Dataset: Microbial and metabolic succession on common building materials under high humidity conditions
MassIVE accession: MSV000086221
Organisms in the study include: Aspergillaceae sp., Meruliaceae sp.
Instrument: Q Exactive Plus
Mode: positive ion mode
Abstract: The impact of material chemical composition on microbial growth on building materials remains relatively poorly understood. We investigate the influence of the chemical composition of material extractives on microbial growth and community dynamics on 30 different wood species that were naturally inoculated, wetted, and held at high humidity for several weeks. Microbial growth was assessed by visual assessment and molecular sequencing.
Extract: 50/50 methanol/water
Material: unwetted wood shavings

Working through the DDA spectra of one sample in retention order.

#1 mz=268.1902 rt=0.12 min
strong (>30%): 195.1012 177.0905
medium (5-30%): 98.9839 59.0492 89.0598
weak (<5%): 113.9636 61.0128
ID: The ion is C15H26NO3+. Confidence 0.99.
Peak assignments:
- 59.0492: C3H7O+
- 195.1012: C11H15O3+ (C4H11N lost)

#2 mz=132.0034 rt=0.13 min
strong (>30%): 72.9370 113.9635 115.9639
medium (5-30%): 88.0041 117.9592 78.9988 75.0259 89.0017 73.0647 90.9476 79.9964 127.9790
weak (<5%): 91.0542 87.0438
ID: Not annotated.

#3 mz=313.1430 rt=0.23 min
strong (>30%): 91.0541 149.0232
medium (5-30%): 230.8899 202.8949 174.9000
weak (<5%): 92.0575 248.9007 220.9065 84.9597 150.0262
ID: [M+H]+ of C19H20O4: Benzyl butyl phthalate, CCCCOC(=O)c1ccccc1C(=O)OCc1ccccc1, or an isomer much like it. Likely class: Benzene and substituted derivatives. Confidence 0.98.
Candidates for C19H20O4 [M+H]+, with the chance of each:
- Benzyl butyl phthalate, CCCCOC(=O)c1ccccc1C(=O)OCc1ccccc1: 0.47
- none of these: 0.53
Peak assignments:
- 91.0541: C7H7+
- 149.0232: C8H5O3+ (C11H16O lost)

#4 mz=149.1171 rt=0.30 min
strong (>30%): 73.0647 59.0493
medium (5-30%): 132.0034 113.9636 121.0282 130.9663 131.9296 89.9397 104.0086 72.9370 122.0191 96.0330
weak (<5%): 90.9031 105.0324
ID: Likely formula C7H16O3 ([M+H]+, ion C7H17O3+). Likely class: Organooxygen compounds. Confidence 0.96.
Peak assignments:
- 59.0493: C3H7O+ (C4H10O2 lost)
- 73.0647: C4H9O+ (C3H8O2 lost)

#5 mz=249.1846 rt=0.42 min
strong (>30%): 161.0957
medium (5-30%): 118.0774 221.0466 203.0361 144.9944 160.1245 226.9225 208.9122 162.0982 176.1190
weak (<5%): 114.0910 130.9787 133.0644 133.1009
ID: The ion is C16H25O2+. Likely class: Organooxygen compounds. Possibly formed in the source. Confidence 0.98.
Peak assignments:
- 118.0774: C9H10+•
- 161.0957: C11H13O+ (C5H12O lost)

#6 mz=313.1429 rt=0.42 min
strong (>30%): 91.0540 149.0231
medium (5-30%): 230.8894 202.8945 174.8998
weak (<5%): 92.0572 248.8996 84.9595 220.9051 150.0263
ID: [M+H]+ of C19H20O4: Benzyl butyl phthalate, CCCCOC(=O)c1ccccc1C(=O)OCc1ccccc1, or an isomer much like it. Likely class: Benzene and substituted derivatives. Confidence 0.98.
Candidates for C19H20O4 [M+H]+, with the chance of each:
- Benzyl butyl phthalate, CCCCOC(=O)c1ccccc1C(=O)OCc1ccccc1: 0.47
- none of these: 0.53
Peak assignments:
- 91.0540: C7H7+
- 149.0231: C8H5O3+ (C11H16O lost)

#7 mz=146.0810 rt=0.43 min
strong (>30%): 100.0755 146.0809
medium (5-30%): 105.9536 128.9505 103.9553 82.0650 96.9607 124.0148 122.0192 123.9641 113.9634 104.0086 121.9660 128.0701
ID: Likely formula C6H11NO3 ([M+H]+, ion C6H12NO3+). Likely class: Carboxylic acids and derivatives. Confidence 0.93.
Peak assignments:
- 82.0650: C5H8N+ (CH2O2 + H2O lost)
- 100.0755: C5H10NO+ (CH2O2 lost)
- 128.0701: C6H10NO2+ (H2O lost)
- 146.0809: precursor

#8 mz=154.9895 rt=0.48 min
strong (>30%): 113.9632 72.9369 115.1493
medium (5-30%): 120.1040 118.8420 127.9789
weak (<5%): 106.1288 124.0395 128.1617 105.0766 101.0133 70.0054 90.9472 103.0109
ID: Not annotated.

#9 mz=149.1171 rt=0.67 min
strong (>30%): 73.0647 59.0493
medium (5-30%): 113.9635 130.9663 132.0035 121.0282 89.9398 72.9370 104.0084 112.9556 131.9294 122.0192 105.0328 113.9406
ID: Likely formula C7H16O3 ([M+H]+, ion C7H17O3+). Likely class: Organooxygen compounds. Confidence 0.98.
Peak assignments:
- 59.0493: C3H7O+ (C4H10O2 lost)
- 73.0647: C4H9O+ (C3H8O2 lost)

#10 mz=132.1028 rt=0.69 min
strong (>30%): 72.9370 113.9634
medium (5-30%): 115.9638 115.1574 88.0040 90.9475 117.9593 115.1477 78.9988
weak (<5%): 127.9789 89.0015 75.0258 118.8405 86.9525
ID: Unassigned.

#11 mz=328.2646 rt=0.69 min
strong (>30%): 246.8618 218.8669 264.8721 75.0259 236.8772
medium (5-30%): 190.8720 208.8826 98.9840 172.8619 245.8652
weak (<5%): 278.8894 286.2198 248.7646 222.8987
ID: No confident match or formula.

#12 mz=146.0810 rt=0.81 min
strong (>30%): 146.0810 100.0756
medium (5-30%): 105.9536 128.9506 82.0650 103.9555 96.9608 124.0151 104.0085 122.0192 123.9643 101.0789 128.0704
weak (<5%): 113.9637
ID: Likely formula C6H11NO3 ([M+H]+, ion C6H12NO3+). Likely class: Carboxylic acids and derivatives. Confidence 0.96.
Candidates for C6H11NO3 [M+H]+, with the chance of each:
- CN1CC(O)CC1C(=O)O: 0.04
- O=C(O)C1CCC(O)CN1: 0.04
- O=C(O)C1CC(O)CCN1: 0.03
- none of these: 0.89
Peak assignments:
- 82.0650: C5H8N+ (CH2O2 + H2O lost)
- 100.0756: C5H10NO+ (CH2O2 lost)
- 128.0704: C6H10NO2+ (H2O lost)
- 146.0810: precursor

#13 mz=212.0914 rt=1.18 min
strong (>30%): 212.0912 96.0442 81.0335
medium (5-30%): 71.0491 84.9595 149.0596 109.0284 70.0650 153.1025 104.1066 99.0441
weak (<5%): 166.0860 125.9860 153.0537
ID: The ion is C10H14NO4+. Confidence 0.96.
Candidates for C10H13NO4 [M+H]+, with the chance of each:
- 1-[4-hydroxy-5-(hydroxymethyl)oxolan-2-yl]pyridin-4-one, O=c1ccn(C2CC(O)C(CO)O2)cc1: 0.19
- O=Cc1cccn1C1CC(O)C(CO)O1: 0.07
- 1-[4-hydroxy-5-(hydroxymethyl)oxolan-2-yl]pyridin-2-one, O=c1ccccn1C1CC(O)C(CO)O1: 0.06
- none of these: 0.68
Peak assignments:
- 70.0650: C4H8N+ (C6H6O4 lost)
- 71.0491: C4H7O+ (C6H7NO3 lost)
- 81.0335: C5H5O+ (C5H9NO3 lost)
- 96.0442: C5H6NO+ (C5H8O3 lost)
- 99.0441: C5H7O2+ (C5H7NO2 lost)
- 109.0284: C6H5O2+ (C4H9NO2 lost)
- 149.0596: C9H9O2+ (CH5NO2 lost)
- 153.0537: C8H9O3+ (C2H5NO lost)
- 166.0860: C9H12NO2+ (CH2O2 lost)
- 212.0912: precursor

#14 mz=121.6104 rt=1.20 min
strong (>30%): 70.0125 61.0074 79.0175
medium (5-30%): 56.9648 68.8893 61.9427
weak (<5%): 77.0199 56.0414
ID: Not annotated.

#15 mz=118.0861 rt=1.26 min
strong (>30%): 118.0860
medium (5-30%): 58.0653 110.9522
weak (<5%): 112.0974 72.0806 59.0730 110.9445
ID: The ion is C5H12NO2+. Confidence 1.00.
Peak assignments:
- 58.0653: C3H8N+ (C2H4O2 lost)
- 72.0806: C4H10N+ (CH2O2 lost)
- 118.0860: precursor

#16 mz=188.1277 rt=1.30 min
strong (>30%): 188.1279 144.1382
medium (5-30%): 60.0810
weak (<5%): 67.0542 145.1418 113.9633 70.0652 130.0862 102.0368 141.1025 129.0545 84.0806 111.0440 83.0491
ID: The ion is C9H18NO3+. Confidence 0.99.
Peak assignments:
- 60.0810: C3H10N+ (C6H8O3 lost)
- 67.0542: C5H7+ (C4H11NO3 lost)
- 144.1382: C8H18NO+ (CO2 lost)
- 188.1279: precursor

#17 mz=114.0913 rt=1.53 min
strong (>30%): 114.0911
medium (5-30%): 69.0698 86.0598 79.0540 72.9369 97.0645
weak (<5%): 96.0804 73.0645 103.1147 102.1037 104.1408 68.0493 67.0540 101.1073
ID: The ion is C6H12NO+. Confidence 1.00.
Peak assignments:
- 67.0540: C5H7+ (CH5NO lost)
- 68.0493: C4H6N+ (C2H6O lost)
- 69.0698: C5H9+ (CH3NO lost)
- 73.0645: C4H9O+ (C2H3N lost)
- 79.0540: C6H7+ (H2O + NH3 lost)
- 86.0598: C4H8NO+ (C2H4 lost)
- 96.0804: C6H10N+ (H2O lost)
- 97.0645: C6H9O+ (NH3 lost)
- 114.0911: precursor

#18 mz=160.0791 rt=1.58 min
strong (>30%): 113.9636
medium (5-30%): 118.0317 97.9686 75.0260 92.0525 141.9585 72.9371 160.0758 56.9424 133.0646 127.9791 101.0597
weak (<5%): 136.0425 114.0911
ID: No confident match or formula.

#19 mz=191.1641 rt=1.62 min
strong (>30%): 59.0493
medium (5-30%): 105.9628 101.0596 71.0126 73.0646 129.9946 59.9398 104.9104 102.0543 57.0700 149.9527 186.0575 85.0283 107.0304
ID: Likely formula C10H22O3 ([M+H]+, ion C10H23O3+). Likely class: Organooxygen compounds. Confidence 0.93.
Candidates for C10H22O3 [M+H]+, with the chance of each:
- 1-(1-butoxypropan-2-yloxy)propan-2-ol, CCCCOCC(C)OCC(C)O: 0.11
- 3-(3-butoxypropoxy)propan-1-ol, CCCCOCCCOCCCO (in silico): 0.09
- none of these: 0.80
Peak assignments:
- 57.0700: C4H9+ (C6H14O3 lost)
- 59.0493: C3H7O+ (C7H16O2 lost)
- 73.0646: C4H9O+ (C6H14O2 lost)
- 101.0596: C5H9O2+ (C5H14O lost)

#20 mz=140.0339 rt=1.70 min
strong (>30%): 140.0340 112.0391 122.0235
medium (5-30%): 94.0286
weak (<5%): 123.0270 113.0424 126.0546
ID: The ion is C6H6NO3+. Confidence 1.00.
Peak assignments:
- 94.0286: C5H4NO+ (CH2O2 lost)
- 112.0391: C5H6NO2+ (CO lost)
- 122.0235: C6H4NO2+ (H2O lost)
- 140.0340: precursor
